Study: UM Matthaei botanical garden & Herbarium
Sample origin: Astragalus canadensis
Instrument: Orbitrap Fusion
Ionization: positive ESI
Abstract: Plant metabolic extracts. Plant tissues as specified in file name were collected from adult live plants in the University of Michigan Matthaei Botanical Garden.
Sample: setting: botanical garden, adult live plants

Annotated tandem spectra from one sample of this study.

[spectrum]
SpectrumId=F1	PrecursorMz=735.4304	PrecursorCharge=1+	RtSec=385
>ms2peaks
moz=69.0342 rel=29 assignment=C4H5O+; moz=95.0859 rel=23 assignment=C7H11+; moz=97.0289 rel=33 assignment=C5H5O2+; moz=109.1015 rel=82 assignment=C8H13+; moz=115.0390 rel=36 assignment=C5H7O3+; moz=123.1174 rel=22; moz=127.1119 rel=62 assignment=C8H15O+; moz=185.1323 rel=29 assignment=C14H17+
moz=187.1478 rel=24 assignment=C14H19+; moz=201.1635 rel=18 assignment=C15H21+; moz=403.3367 rel=21 assignment=C30H43+; moz=421.3466 rel=100 assignment=C30H45O+; moz=439.3575 rel=43 assignment=C30H47O2+; moz=639.3871 rel=42
Composition C40H63O12+; not identified further. Likely class: Steroids and steroid derivatives.

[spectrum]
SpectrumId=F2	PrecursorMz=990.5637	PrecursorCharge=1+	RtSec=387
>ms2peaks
moz=109.1015 rel=23 assignment=C8H13+; moz=123.1170 rel=11; moz=127.1118 rel=19 assignment=C8H15O+; moz=185.1327 rel=10 assignment=C14H17+; moz=201.1637 rel=8 assignment=C15H21+; moz=403.3357 rel=27 assignment=C30H43+; moz=421.3461 rel=100 assignment=C30H45O+; moz=439.3571 rel=52 assignment=C30H47O2+
moz=449.3421 rel=11 assignment=C31H45O2+; moz=457.3671 rel=10 assignment=C30H49O3+; moz=467.3517 rel=32 assignment=C31H47O3+; moz=485.3621 rel=32 assignment=C31H49O4+; moz=565.3882 rel=10; moz=583.4008 rel=19 assignment=C36H55O6+
C49H84NO19+; most likely C49H80O19 as [M+NH4]+. No structure assigned.

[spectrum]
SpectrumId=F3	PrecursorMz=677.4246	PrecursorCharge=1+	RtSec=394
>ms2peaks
moz=73.0291 rel=11 assignment=C3H5O2+; moz=95.0860 rel=20 assignment=C7H11+; moz=109.1015 rel=100 assignment=C8H13+; moz=121.1014 rel=12 assignment=C9H13+; moz=123.1170 rel=21; moz=127.1119 rel=13 assignment=C8H15O+; moz=161.1324 rel=13 assignment=C12H17+; moz=185.1322 rel=13 assignment=C14H17+
moz=199.1481 rel=12 assignment=C15H19+; moz=217.1951 rel=17 assignment=C16H25+; moz=403.3359 rel=27 assignment=C30H43+; moz=421.3464 rel=47 assignment=C30H45O+; moz=439.3562 rel=17 assignment=C30H47O2+; moz=449.3417 rel=22 assignment=C31H45O2+
Composition C38H61O10+; not identified further.

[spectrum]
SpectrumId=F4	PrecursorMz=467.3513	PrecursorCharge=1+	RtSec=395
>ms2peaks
moz=95.0859 rel=26 assignment=C7H11+; moz=109.1014 rel=52 assignment=C8H13+; moz=121.1013 rel=18 assignment=C9H13+; moz=123.1170 rel=17; moz=147.1168 rel=18 assignment=C11H15+; moz=161.1325 rel=20 assignment=C12H17+; moz=173.1325 rel=24 assignment=C13H17+; moz=185.1324 rel=31 assignment=C14H17+
moz=187.1481 rel=22 assignment=C14H19+; moz=201.1635 rel=18 assignment=C15H21+; moz=403.3358 rel=28 assignment=C30H43+ loss of CH2O2 + H2O; moz=421.3465 rel=49 assignment=C30H45O+ loss of CH2O2; moz=449.3411 rel=37 assignment=C31H45O2+ loss of H2O; moz=467.3518 rel=100 assignment=C31H47O3+ precursor
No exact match. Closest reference: Dehydroeburicoic acid, C=C(CCC(C(=O)O)C1CCC2(C)C3=CCC4C(C)(CCC(O)C4(C)C)C3=CCC12C)C(C)C ([M+H]+ 469.3676), shifted by -2.0157 (-H2). Formula C31H46O3, [M+H]+. Probably two fewer hydrogens (one more ring or double bond); the site is not known. The link is tentative.

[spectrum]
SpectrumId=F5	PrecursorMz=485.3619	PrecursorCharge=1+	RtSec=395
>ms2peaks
moz=69.0705 rel=18 assignment=C5H9+; moz=95.0859 rel=36 assignment=C7H11+; moz=109.1015 rel=100 assignment=C8H13+; moz=121.1013 rel=22 assignment=C9H13+; moz=123.1169 rel=48; moz=127.1118 rel=45 assignment=C8H15O+; moz=135.1169 rel=18 assignment=C10H15+; moz=147.1169 rel=21 assignment=C11H15+
moz=161.1324 rel=21 assignment=C12H17+; moz=185.1324 rel=21 assignment=C14H17+; moz=421.3462 rel=61 assignment=C30H45O+ loss of CH2O2 + H2O; moz=439.3572 rel=35 assignment=C30H47O2+ loss of CH2O2; moz=467.3517 rel=51 assignment=C31H47O3+ loss of H2O; moz=485.3632 rel=46 assignment=C31H49O4+ precursor
Composition C31H49O4+; not identified further. Likely class: Prenol lipids.
